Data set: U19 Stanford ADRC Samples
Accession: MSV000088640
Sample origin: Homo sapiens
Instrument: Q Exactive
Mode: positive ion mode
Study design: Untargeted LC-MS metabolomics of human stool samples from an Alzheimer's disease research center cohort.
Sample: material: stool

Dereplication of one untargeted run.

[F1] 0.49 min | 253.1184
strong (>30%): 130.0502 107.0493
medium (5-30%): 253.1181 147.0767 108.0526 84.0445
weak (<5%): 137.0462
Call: C12H17N2O4+; most likely C12H16N2O4 as [M+H]+. No structure assigned. (p = 0.99).
Peak formulas, by exact mass: 253.1181 = C12H17N2O4+ (precursor) | 147.0767 = C5H11N2O3+ (loss of C7H6O) | 130.0502 = C5H8NO3+ (loss of C7H9NO) | 107.0493 = C7H7O+ (loss of C5H10N2O3) | 84.0445 = C4H6NO+ (loss of C8H11NO3)
Ranked candidates for C12H16N2O4 [M+H]+: NC(CCC(=O)NCc1ccc(O)cc1)C(=O)O: 0.42 | NC(CCC(=O)NCc1ccccc1O)C(=O)O: 0.07 | other: 0.51

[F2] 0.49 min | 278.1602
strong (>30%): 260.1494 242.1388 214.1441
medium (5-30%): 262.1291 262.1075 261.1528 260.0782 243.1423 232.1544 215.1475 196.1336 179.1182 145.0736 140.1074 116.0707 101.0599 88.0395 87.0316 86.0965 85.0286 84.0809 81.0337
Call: C12H24NO6+; most likely C12H23NO6 as [M+H]+. No structure assigned. (p = 0.96).
Peak formulas, by exact mass: 262.1291 = C11H20NO6+ (loss of CH4) | 260.1494 = C12H22NO5+ (loss of H2O) | 242.1388 = C12H20NO4+ (loss of 2 H2O) | 232.1544 = C11H22NO4+ (loss of CH2O2) | 214.1441 = C11H20NO3+ (loss of CH2O2 + H2O) | 196.1336 = C11H18NO2+ (loss of CH6O4) | 140.1074 = C8H14NO+ (loss of C4H10O5) | 116.0707 = C5H10NO2+ (loss of C7H14O4) | 101.0599 = C5H9O2+ (loss of C7H15NO4) | 88.0395 = C3H6NO2+ (loss of C9H18O4) | 86.0965 = C5H12N+ (loss of C7H12O6) | 85.0286 = C4H5O2+ (loss of C8H19NO4) | 84.0809 = C5H10N+ (loss of C7H14O6) | 81.0337 = C5H5O+ (loss of C7H19NO5)

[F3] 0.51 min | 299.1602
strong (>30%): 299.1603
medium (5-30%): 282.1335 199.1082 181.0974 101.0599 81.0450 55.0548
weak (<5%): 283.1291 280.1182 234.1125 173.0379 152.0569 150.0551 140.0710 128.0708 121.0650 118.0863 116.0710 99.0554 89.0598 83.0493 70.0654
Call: Ion formula C14H23N2O5+; adduct and structure open. Another ion of the same compound would help confirm this. (p = 0.92).
Peak formulas, by exact mass: 299.1603 = C14H23N2O5+ (precursor) | 283.1291 = C13H19N2O5+ (loss of CH4) | 282.1335 = C14H20NO5+ (loss of NH3) | 234.1125 = C13H16NO3+ (loss of CH7NO2) | 199.1082 = C9H15N2O3+ (loss of C5H8O2) | 181.0974 = C9H13N2O2+ (loss of C5H10O3) | 150.0551 = C8H8NO2+ (loss of C6H15NO3) | 140.0710 = C7H10NO2+ (loss of C7H13NO3) | 128.0708 = C6H10NO2+ (loss of C8H13NO3) | 121.0650 = C8H9O+ (loss of C6H14N2O4) | 118.0863 = C5H12NO2+ (loss of C9H11NO3) | 116.0710 = C5H10NO2+ (loss of C9H13NO3) | 101.0599 = C5H9O2+ (loss of C9H14N2O3) | 99.0554 = C4H7N2O+ | 89.0598 = C4H9O2+ | 81.0450 = C4H5N2+ | 70.0654 = C4H8N+ | 55.0548 = C4H7+

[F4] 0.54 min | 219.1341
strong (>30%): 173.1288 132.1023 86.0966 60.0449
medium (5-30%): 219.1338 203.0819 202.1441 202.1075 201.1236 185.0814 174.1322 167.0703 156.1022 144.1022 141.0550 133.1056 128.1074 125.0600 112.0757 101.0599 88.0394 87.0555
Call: C9H19N2O4+; most likely C9H18N2O4 as [M+H]+. No structure assigned. (p = 0.98).
Peak formulas, by exact mass: 219.1338 = C9H19N2O4+ (precursor) | 202.1075 = C9H16NO4+ (loss of NH3) | 201.1236 = C9H17N2O3+ (loss of H2O) | 173.1288 = C8H17N2O2+ (loss of CH2O2) | 156.1022 = C8H14NO2+ (loss of CH5NO2) | 144.1022 = C7H14NO2+ (loss of C2H5NO2) | 141.0550 = C7H9O3+ (loss of C2H10N2O) | 132.1023 = C6H14NO2+ (loss of C3H5NO2) | 128.1074 = C7H14NO+ (loss of C2H5NO3) | 125.0600 = C7H9O2+ (loss of C2H10N2O2) | 112.0757 = C6H10NO+ (loss of C3H9NO3) | 101.0599 = C5H9O2+ (loss of C4H10N2O2) | 88.0394 = C3H6NO2+ (loss of C6H13NO2) | 87.0555 = C3H7N2O+ (loss of C6H12O3) | 86.0966 = C5H12N+ (loss of C4H7NO4) | 60.0449 = C2H6NO+ (loss of C7H13NO3)
Ranked candidates for C9H18N2O4 [M+H]+: Ser-Ile, CCC(C)C(NC(=O)C(N)CO)C(=O)O: 0.06 | Serylleucine, CC(C)CC(NC(=O)C(N)CO)C(=O)O: 0.05 | other: 0.89

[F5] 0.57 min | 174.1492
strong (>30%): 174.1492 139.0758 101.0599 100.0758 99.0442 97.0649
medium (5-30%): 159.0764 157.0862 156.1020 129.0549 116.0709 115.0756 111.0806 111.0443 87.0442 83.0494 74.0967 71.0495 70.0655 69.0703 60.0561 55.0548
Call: C9H20NO2+; most likely C9H19NO2 as [M+H]+. No structure assigned. (p = 0.92).
Peak formulas, by exact mass: 174.1492 = C9H20NO2+ (precursor) | 116.0709 = C5H10NO2+ (loss of C4H10) | 115.0756 = C6H11O2+ (loss of C3H9N) | 111.0806 = C7H11O+ (loss of C2H9NO) | 101.0599 = C5H9O2+ (loss of C4H11N) | 100.0758 = C5H10NO+ (loss of C4H10O) | 97.0649 = C6H9O+ (loss of C3H11NO) | 87.0442 = C4H7O2+ (loss of C5H13N) | 83.0494 = C5H7O+ (loss of C4H13NO) | 74.0967 = C4H12N+ (loss of C5H8O2) | 71.0495 = C4H7O+ (loss of C5H13NO) | 70.0655 = C4H8N+ (loss of C5H12O2) | 69.0703 = C5H9+ (loss of C4H11NO2) | 55.0548 = C4H7+ (loss of C5H13NO2)

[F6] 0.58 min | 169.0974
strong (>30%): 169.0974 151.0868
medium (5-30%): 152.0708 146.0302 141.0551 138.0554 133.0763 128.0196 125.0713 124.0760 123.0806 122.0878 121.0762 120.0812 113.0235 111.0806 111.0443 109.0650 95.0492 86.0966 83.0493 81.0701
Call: Ion formula C8H13N2O2+; adduct and structure open. (p = 0.98).
Peak formulas, by exact mass: 169.0974 = C8H13N2O2+ (precursor) | 152.0708 = C8H10NO2+ (loss of NH3) | 151.0868 = C8H11N2O+ (loss of H2O) | 138.0554 = C7H8NO2+ (loss of CH5N) | 133.0763 = C8H9N2+ (loss of 2 H2O) | 125.0713 = C6H9N2O+ (loss of C2H4O) | 124.0760 = C7H10NO+ (loss of CH3NO) | 121.0762 = C7H9N2+ (loss of CH4O2) | 111.0806 = C7H11O+ (loss of CH2N2O) | 111.0443 = C6H7O2+ (loss of C2H6N2) | 109.0650 = C7H9O+ (loss of CH4N2O) | 95.0492 = C6H7O+ (loss of C2H6N2O) | 86.0966 = C5H12N+ (loss of C3HNO2) | 83.0493 = C5H7O+ (loss of C3H6N2O) | 81.0701 = C6H9+ (loss of C2H4N2O2)

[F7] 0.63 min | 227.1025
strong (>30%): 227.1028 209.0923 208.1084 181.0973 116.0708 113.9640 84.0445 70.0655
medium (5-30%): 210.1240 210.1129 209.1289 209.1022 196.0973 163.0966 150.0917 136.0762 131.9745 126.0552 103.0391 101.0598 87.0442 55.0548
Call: Ion formula C10H15N2O4+; adduct and structure open. May be an in-source fragment. (p = 1.00).
Peak formulas, by exact mass: 227.1028 = C10H15N2O4+ (precursor) | 209.0923 = C10H13N2O3+ (loss of H2O) | 181.0973 = C9H13N2O2+ (loss of CH2O2) | 150.0917 = C9H12NO+ (loss of CH3NO3) | 136.0762 = C8H10NO+ (loss of C2H5NO3) | 126.0552 = C6H8NO2+ (loss of C4H7NO2) | 116.0708 = C5H10NO2+ (loss of C5H5NO2) | 103.0391 = C4H7O3+ (loss of C6H8N2O) | 101.0598 = C5H9O2+ (loss of C5H6N2O2) | 87.0442 = C4H7O2+ (loss of C6H8N2O2) | 84.0445 = C4H6NO+ (loss of C6H9NO3) | 70.0655 = C4H8N+ (loss of C6H7NO4) | 55.0548 = C4H7+ (loss of C6H8N2O4)

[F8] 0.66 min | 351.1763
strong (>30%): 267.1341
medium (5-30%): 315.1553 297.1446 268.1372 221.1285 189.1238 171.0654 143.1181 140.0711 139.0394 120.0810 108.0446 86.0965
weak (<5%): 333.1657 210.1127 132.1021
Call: C14H27N2O8+; most likely C14H26N2O8 as [M+H]+. No structure assigned. (p = 0.91).
Peak formulas, by exact mass: 333.1657 = C14H25N2O7+ (loss of H2O) | 315.1553 = C14H23N2O6+ (loss of 2 H2O) | 297.1446 = C14H21N2O5+ (loss of 3 H2O) | 267.1341 = C13H19N2O4+ (loss of CH8O4) | 221.1285 = C12H17N2O2+ (loss of C2H10O6) | 210.1127 = C11H16NO3+ (loss of C3H11NO5) | 189.1238 = C8H17N2O3+ (loss of C6H10O5) | 171.0654 = C8H11O4+ (loss of C6H16N2O4) | 143.1181 = C7H15N2O+ | 140.0711 = C7H10NO2+ | 139.0394 = C7H7O3+ | 132.1021 = C6H14NO2+ | 120.0810 = C8H10N+ | 108.0446 = C6H6NO+ | 86.0965 = C5H12N+

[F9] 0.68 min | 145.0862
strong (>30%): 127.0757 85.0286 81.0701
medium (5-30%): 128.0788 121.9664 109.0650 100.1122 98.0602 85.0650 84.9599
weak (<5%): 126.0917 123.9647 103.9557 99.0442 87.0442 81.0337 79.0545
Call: C7H13O3+; most likely C7H12O3 as [M+H]+. No structure assigned. (p = 0.95).
Peak formulas, by exact mass: 127.0757 = C7H11O2+ (loss of H2O) | 109.0650 = C7H9O+ (loss of 2 H2O) | 99.0442 = C5H7O2+ (loss of C2H6O) | 87.0442 = C4H7O2+ (loss of C3H6O) | 85.0650 = C5H9O+ (loss of C2H4O2) | 85.0286 = C4H5O2+ (loss of C3H8O) | 81.0701 = C6H9+ (loss of CH2O2 + H2O) | 81.0337 = C5H5O+ (loss of C2H8O2) | 79.0545 = C6H7+ (loss of CH6O3)
Ranked candidates for C7H12O3 [M+H]+: 3-(oxolan-2-yl)propanoic acid, O=C(O)CCC1CCCO1: 0.06 | 5-(2-hydroxypropyl)oxolan-2-one, CC(O)CC1CCC(=O)O1: 0.04 | other: 0.90

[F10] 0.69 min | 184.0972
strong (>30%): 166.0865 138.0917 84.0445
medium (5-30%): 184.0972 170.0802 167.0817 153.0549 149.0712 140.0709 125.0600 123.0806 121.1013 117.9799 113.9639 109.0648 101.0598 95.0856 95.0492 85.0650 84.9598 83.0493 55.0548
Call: Ion formula C9H14NO3+; adduct and structure open. (p = 0.98).
Peak formulas, by exact mass: 184.0972 = C9H14NO3+ (precursor) | 166.0865 = C9H12NO2+ (loss of H2O) | 153.0549 = C8H9O3+ (loss of CH5N) | 140.0709 = C7H10NO2+ (loss of C2H4O) | 138.0917 = C8H12NO+ (loss of CH2O2) | 125.0600 = C7H9O2+ (loss of C2H5NO) | 123.0806 = C8H11O+ (loss of CH3NO2) | 109.0648 = C7H9O+ (loss of C2H5NO2) | 101.0598 = C5H9O2+ (loss of C4H5NO) | 95.0856 = C7H11+ (loss of C2H3NO3) | 95.0492 = C6H7O+ (loss of C3H7NO2) | 85.0650 = C5H9O+ (loss of C4H5NO2) | 84.0445 = C4H6NO+ (loss of C5H8O2) | 83.0493 = C5H7O+ (loss of C4H7NO2) | 55.0548 = C4H7+ (loss of C5H7NO3)

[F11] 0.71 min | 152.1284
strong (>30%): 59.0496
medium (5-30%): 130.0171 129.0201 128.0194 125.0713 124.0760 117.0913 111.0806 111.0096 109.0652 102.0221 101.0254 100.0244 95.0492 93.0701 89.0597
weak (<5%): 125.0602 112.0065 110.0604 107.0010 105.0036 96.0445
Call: C6H18NO3+; most likely C6H14O3 as [M+NH4]+. No structure assigned. (p = 0.93).
Peak formulas, by exact mass: 117.0913 = C6H13O2+ (loss of H2O + NH3) | 89.0597 = C4H9O2+ (loss of C2H9NO) | 59.0496 = C3H7O+ (loss of C3H11NO2)
Ranked candidates for C6H14O3 [M+NH4]+: poly(propylene glycol) macromolecule, CC(O)COC(C)CO: 0.11 | 1,1'-oxydi-2-propanol, CC(O)COCC(C)O: 0.07 | other: 0.82

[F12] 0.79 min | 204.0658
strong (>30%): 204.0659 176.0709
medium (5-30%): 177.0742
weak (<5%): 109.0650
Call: Ion formula C11H10NO3+; adduct and structure open. Another ion of the same compound would help confirm this. (p = 0.91).
Peak formulas, by exact mass: 204.0659 = C11H10NO3+ (precursor) | 176.0709 = C10H10NO2+ (loss of CO)

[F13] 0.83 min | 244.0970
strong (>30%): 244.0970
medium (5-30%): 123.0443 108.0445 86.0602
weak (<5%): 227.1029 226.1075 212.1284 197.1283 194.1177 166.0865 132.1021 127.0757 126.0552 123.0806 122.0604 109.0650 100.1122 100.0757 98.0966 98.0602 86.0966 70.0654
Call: Ion formula C14H14NO3+; adduct and structure open. (p = 0.99).
Peak formulas, by exact mass: 244.0970 = C14H14NO3+ (precursor) | 126.0552 = C6H8NO2+ (loss of C8H6O) | 123.0806 = C8H11O+ (loss of C6H3NO2) | 123.0443 = C7H7O2+ (loss of C7H7NO) | 122.0604 = C7H8NO+ (loss of C7H6O2) | 109.0650 = C7H9O+ (loss of C7H5NO2) | 108.0445 = C6H6NO+ (loss of C8H8O2) | 98.0602 = C5H8NO+ (loss of C9H6O2) | 86.0602 = C4H8NO+ (loss of C10H6O2) | 70.0654 = C4H8N+ (loss of C10H6O3)

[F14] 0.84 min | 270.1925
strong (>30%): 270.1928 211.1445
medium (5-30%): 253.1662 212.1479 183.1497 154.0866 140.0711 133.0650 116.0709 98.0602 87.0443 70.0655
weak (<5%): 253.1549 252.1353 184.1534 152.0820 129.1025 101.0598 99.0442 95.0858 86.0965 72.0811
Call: C12H24N5O2+; most likely C12H23N5O2 as [M+H]+. No structure assigned. Class: Carboxylic acids and derivatives. (p = 0.90).
Peak formulas, by exact mass: 270.1928 = C12H24N5O2+ (precursor) | 253.1662 = C12H21N4O2+ (loss of NH3) | 211.1445 = C11H19N2O2+ (loss of CH5N3) | 183.1497 = C10H19N2O+ (loss of C2H5N3O) | 154.0866 = C8H12NO2+ (loss of C4H12N4) | 152.0820 = C7H10N3O+ (loss of C5H14N2O) | 140.0711 = C7H10NO2+ (loss of C5H14N4) | 133.0650 = C9H9O+ (loss of C3H15N5O) | 129.1025 = C6H13N2O+ (loss of C6H11N3O) | 116.0709 = C5H10NO2+ (loss of C7H14N4) | 101.0598 = C5H9O2+ (loss of C7H15N5) | 99.0442 = C5H7O2+ (loss of C7H17N5) | 98.0602 = C5H8NO+ (loss of C7H16N4O) | 95.0858 = C7H11+ (loss of C5H13N5O2) | 87.0443 = C4H7O2+ (loss of C8H17N5) | 86.0965 = C5H12N+ (loss of C7H12N4O2) | 72.0811 = C4H10N+ (loss of C8H14N4O2) | 70.0655 = C4H8N+
Ranked candidates for C12H23N5O2 [M+H]+: cyclo(L-Leu-Arg), CC(C)CC1NC(=O)C(CCCNC(=N)N)NC1=O: 0.36 | CCC(C)C1NC(=O)C(CCCNC(=N)N)NC1=O (in silico): 0.08 | other: 0.56

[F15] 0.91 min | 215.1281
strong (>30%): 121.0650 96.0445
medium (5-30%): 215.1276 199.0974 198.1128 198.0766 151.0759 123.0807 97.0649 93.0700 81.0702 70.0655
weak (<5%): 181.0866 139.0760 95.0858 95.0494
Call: C11H19O4+; most likely C11H18O4 as [M+H]+. No structure assigned. (p = 0.94).
Peak formulas, by exact mass: 215.1276 = C11H19O4+ (precursor) | 199.0974 = C10H15O4+ (loss of CH4) | 181.0866 = C10H13O3+ (loss of CH6O) | 151.0759 = C9H11O2+ (loss of C2H8O2) | 139.0760 = C8H11O2+ (loss of C3H8O2) | 123.0807 = C8H11O+ (loss of C3H8O3) | 121.0650 = C8H9O+ (loss of C3H10O3) | 97.0649 = C6H9O+ (loss of C5H10O3) | 95.0858 = C7H11+ (loss of C4H8O4) | 95.0494 = C6H7O+ (loss of C5H12O3) | 93.0700 = C7H9+ (loss of C4H10O4) | 81.0702 = C6H9+ (loss of C5H10O4)

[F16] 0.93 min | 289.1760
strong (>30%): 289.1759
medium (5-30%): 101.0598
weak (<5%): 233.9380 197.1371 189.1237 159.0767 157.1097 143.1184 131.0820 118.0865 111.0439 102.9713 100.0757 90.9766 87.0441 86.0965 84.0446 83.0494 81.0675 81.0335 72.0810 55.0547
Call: Ion formula C13H25N2O5+; adduct and structure open. (p = 1.00).
Peak formulas, by exact mass: 289.1759 = C13H25N2O5+ (precursor) | 189.1237 = C8H17N2O3+ (loss of C5H8O2) | 159.0767 = C6H11N2O3+ (loss of C7H14O2) | 143.1184 = C7H15N2O+ (loss of C6H10O4) | 131.0820 = C5H11N2O2+ (loss of C8H14O3) | 118.0865 = C5H12NO2+ (loss of C8H13NO3) | 111.0439 = C6H7O2+ (loss of C7H18N2O3) | 101.0598 = C5H9O2+ (loss of C8H16N2O3) | 100.0757 = C5H10NO+ (loss of C8H15NO4) | 87.0441 = C4H7O2+ | 86.0965 = C5H12N+ | 84.0446 = C4H6NO+ | 83.0494 = C5H7O+ | 81.0335 = C5H5O+ | 72.0810 = C4H10N+ | 55.0547 = C4H7+

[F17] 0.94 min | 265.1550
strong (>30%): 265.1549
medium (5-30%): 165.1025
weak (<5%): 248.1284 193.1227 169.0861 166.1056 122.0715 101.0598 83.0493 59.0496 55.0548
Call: Ion formula C14H21N2O3+; adduct and structure open. (p = 0.99).
Peak formulas, by exact mass: 265.1549 = C14H21N2O3+ (precursor) | 248.1284 = C14H18NO3+ (loss of NH3) | 193.1227 = C12H17O2+ (loss of C2H4N2O) | 169.0861 = C9H13O3+ (loss of C5H8N2) | 165.1025 = C9H13N2O+ (loss of C5H8O2) | 101.0598 = C5H9O2+ (loss of C9H12N2O) | 83.0493 = C5H7O+ (loss of C9H14N2O2) | 59.0496 = C3H7O+ | 55.0548 = C4H7+

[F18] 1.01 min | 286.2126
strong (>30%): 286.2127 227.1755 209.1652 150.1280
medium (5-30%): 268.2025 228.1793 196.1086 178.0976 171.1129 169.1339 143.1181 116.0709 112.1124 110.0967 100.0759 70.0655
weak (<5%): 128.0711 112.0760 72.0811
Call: Tentative composition C14H28N3O3+. (p = 0.80).
Peak formulas, by exact mass: 286.2127 = C14H28N3O3+ (precursor) | 268.2025 = C14H26N3O2+ (loss of H2O) | 227.1755 = C12H23N2O2+ (loss of C2H5NO) | 209.1652 = C12H21N2O+ (loss of C2H7NO2) | 171.1129 = C8H15N2O2+ (loss of C6H13NO) | 169.1339 = C9H17N2O+ (loss of C5H11NO2) | 150.1280 = C10H16N+ (loss of C4H12N2O3) | 143.1181 = C7H15N2O+ (loss of C7H13NO2) | 128.0711 = C6H10NO2+ (loss of C8H18N2O) | 116.0709 = C5H10NO2+ (loss of C9H18N2O) | 112.1124 = C7H14N+ (loss of C7H14N2O3) | 112.0760 = C6H10NO+ (loss of C8H18N2O2) | 110.0967 = C7H12N+ (loss of C7H16N2O3) | 100.0759 = C5H10NO+ (loss of C9H18N2O2) | 72.0811 = C4H10N+ | 70.0655 = C4H8N+

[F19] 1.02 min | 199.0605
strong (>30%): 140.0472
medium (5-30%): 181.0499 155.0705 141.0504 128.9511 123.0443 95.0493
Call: [M+H]+ of C9H10O5. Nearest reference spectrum Syringic acid, COc1cc(C(=O)O)cc(OC)c1O; the fit is partial, so an isomer is as likely.
Peak formulas, by exact mass: 181.0499 = C9H9O4+ (loss of H2O) | 155.0705 = C8H11O3+ (loss of CO2) | 140.0472 = C7H8O3+• | 123.0443 = C7H7O2+ (loss of C2H4O3) | 95.0493 = C6H7O+ (loss of C3H4O4)

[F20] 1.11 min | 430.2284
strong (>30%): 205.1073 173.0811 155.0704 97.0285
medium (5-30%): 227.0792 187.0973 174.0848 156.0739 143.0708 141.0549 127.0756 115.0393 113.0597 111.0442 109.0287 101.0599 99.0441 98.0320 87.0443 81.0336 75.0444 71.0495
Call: C17H36NO11+; most likely C17H32O11 as [M+NH4]+. No structure assigned. Class: Organooxygen compounds. (p = 0.96).
Peak formulas, by exact mass: 227.0792 = C10H13NO5+• | 205.1073 = C9H17O5+ | 187.0973 = C9H15O4+ | 173.0811 = C8H13O4+ | 155.0704 = C8H11O3+ | 143.0708 = C7H11O3+ | 141.0549 = C7H9O3+ | 127.0756 = C7H11O2+ | 115.0393 = C5H7O3+ | 113.0597 = C6H9O2+ | 111.0442 = C6H7O2+ | 109.0287 = C6H5O2+ | 101.0599 = C5H9O2+ | 99.0441 = C5H7O2+ | 97.0285 = C5H5O2+ | 87.0443 = C4H7O2+ | 81.0336 = C5H5O+ | 75.0444 = C3H7O2+ | 71.0495 = C4H7O+

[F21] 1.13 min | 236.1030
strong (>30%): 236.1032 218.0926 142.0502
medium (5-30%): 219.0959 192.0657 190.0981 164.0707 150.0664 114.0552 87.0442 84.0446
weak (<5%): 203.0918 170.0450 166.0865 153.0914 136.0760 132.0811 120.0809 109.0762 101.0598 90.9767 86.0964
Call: C11H14N3O3+; most likely C11H13N3O3 as [M+H]+. No structure assigned. (p = 0.73).
Peak formulas, by exact mass: 236.1032 = C11H14N3O3+ (precursor) | 218.0926 = C11H12N3O2+ (loss of H2O) | 192.0657 = C10H10NO3+ (loss of CH4N2) | 190.0981 = C10H12N3O+ (loss of CH2O2) | 166.0865 = C9H12NO2+ (loss of C2H2N2O) | 164.0707 = C9H10NO2+ (loss of C2H4N2O) | 153.0914 = C9H13O2+ (loss of C2HN3O) | 150.0664 = C7H8N3O+ (loss of C4H6O2) | 142.0502 = C6H8NO3+ (loss of C5H6N2) | 136.0760 = C8H10NO+ (loss of C3H4N2O2) | 132.0811 = C9H10N+ (loss of C2H4N2O3) | 120.0809 = C8H10N+ (loss of C3H4N2O3) | 114.0552 = C5H8NO2+ (loss of C6H6N2O) | 109.0762 = C6H9N2+ (loss of C5H5NO3) | 101.0598 = C5H9O2+ (loss of C6H5N3O) | 87.0442 = C4H7O2+ (loss of C7H7N3O) | 84.0446 = C4H6NO+ (loss of C7H8N2O2)
Ranked candidates for C11H13N3O3 [M+H]+: 4-[(2-oxo-1,3-dihydrobenzimidazol-5-yl)amino]butanoic acid, O=C(O)CCCNc1ccc2[nH]c(=O)[nH]c2c1: 0.17 | other: 0.83

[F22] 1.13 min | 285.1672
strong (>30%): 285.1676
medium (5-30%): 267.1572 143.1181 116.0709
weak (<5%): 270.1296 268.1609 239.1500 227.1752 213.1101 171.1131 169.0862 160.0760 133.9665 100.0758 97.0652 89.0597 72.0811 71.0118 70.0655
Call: Formula C11H20N6O3 ([M+H]+), rings plus double bonds: 5. No structure assigned.
Peak formulas, by exact mass: 285.1676 = C11H21N6O3+ (precursor) | 267.1572 = C11H19N6O2+ (loss of H2O) | 213.1101 = C7H13N6O2+ (loss of C4H8O) | 171.1131 = C8H15N2O2+ (loss of C3H6N4O) | 143.1181 = C7H15N2O+ (loss of C4H6N4O2) | 116.0709 = C5H10NO2+ (loss of C6H11N5O) | 100.0758 = C5H10NO+ (loss of C6H11N5O2) | 97.0652 = C6H9O+ (loss of C5H12N6O2) | 72.0811 = C4H10N+ | 70.0655 = C4H8N+

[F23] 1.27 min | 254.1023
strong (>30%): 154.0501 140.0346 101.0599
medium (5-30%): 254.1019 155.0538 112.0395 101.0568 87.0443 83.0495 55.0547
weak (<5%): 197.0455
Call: Ion formula C12H16NO5+; adduct and structure open. (p = 0.99).
Peak formulas, by exact mass: 254.1019 = C12H16NO5+ (precursor) | 197.0455 = C9H9O5+ (loss of C3H7N) | 154.0501 = C7H8NO3+ (loss of C5H8O2) | 140.0346 = C6H6NO3+ (loss of C6H10O2) | 112.0395 = C5H6NO2+ (loss of C7H10O3) | 101.0599 = C5H9O2+ (loss of C7H7NO3) | 87.0443 = C4H7O2+ (loss of C8H9NO3) | 83.0495 = C5H7O+ (loss of C7H9NO4) | 55.0547 = C4H7+ (loss of C8H9NO5)

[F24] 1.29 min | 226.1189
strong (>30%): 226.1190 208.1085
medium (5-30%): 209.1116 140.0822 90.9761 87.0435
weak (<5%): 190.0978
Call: C10H16N3O3+; most likely C10H15N3O3 as [M+H]+. No structure assigned. (p = 0.96).
Peak formulas, by exact mass: 226.1190 = C10H16N3O3+ (precursor) | 208.1085 = C10H14N3O2+ (loss of H2O) | 190.0978 = C10H12N3O+ (loss of 2 H2O) | 140.0822 = C6H10N3O+ (loss of C4H6O2) | 87.0435 = C4H7O2+ (loss of C6H9N3O)
Ranked candidates for C10H15N3O3 [M+H]+: O=C(O)CCCn1nc2n(c1=O)CCCC2: 0.07 | 4-[(4-methoxy-6-methylpyrimidin-2-yl)amino]butanoic acid, COc1cc(C)nc(NCCCC(=O)O)n1: 0.07 | other: 0.86

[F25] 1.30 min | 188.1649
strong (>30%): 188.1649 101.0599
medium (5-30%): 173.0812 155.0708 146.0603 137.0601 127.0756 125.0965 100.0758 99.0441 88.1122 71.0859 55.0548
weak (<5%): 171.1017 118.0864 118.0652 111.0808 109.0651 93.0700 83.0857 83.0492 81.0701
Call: C10H22NO2+; most likely C10H21NO2 as [M+H]+. No structure assigned. (p = 0.93).
Peak formulas, by exact mass: 188.1649 = C10H22NO2+ (precursor) | 125.0965 = C8H13O+ (loss of C2H9NO) | 118.0864 = C5H12NO2+ (loss of C5H10) | 111.0808 = C7H11O+ (loss of C3H11NO) | 101.0599 = C5H9O2+ (loss of C5H13N) | 100.0758 = C5H10NO+ (loss of C5H12O) | 99.0441 = C5H7O2+ (loss of C5H15N) | 93.0700 = C7H9+ (loss of C3H13NO2) | 88.1122 = C5H14N+ (loss of C5H8O2) | 83.0857 = C6H11+ (loss of C4H11NO2) | 83.0492 = C5H7O+ (loss of C5H15NO) | 81.0701 = C6H9+ (loss of C4H13NO2) | 71.0859 = C5H11+ (loss of C5H11NO2) | 55.0548 = C4H7+ (loss of C6H15NO2)
